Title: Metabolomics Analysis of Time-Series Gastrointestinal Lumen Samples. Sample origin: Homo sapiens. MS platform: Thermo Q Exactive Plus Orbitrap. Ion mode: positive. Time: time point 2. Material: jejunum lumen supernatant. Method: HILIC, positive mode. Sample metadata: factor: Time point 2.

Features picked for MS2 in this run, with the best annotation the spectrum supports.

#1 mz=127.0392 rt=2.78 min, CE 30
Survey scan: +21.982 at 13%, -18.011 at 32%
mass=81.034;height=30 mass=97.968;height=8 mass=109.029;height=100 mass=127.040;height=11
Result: Composition C6H7O3+; not identified further.
Peaks:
- 127.040 C6H7O3+ precursor
- 109.029 C6H5O2+
- 81.034 C5H5O+

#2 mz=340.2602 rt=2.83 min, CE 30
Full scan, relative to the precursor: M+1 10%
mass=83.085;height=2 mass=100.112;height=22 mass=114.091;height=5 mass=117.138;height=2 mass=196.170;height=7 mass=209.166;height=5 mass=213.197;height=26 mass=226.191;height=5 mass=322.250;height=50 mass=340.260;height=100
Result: Ion C18H34N3O3+, likely [M+H]+ of C18H33N3O3; structure open. Likely class: Lactams.
Peaks:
- 340.260 C18H34N3O3+ precursor
- 322.250 C18H32N3O2+
- 226.191 C12H24N3O+
- 213.197 C12H25N2O+
- 209.166 C12H21N2O+
- 196.170 C12H22NO+
- 114.091 C6H12NO+
- 100.112 C6H14N+
Ranked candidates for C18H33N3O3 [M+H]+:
- O=C1CCCCCNC(=O)CCCCC(=O)NCCCCCCN1 (in silico): 17%
- O=C1CCCCCNC(=O)CCCCCNC(=O)CCCCCN1: 12%
- other: 71%

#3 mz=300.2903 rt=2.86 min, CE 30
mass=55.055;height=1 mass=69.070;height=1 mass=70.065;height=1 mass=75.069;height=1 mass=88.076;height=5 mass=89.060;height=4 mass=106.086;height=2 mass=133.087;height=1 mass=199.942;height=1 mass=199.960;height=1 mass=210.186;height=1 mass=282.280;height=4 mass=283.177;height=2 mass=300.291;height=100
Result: Composition C18H38NO2+; not identified further.
Peaks:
- 300.291 C18H38NO2+ precursor
- 282.280 C18H36NO+
- 106.086 C4H12NO2+
- 88.076 C4H10NO+
- 70.065 C4H8N+
- 69.070 C5H9+
- 55.055 C4H7+
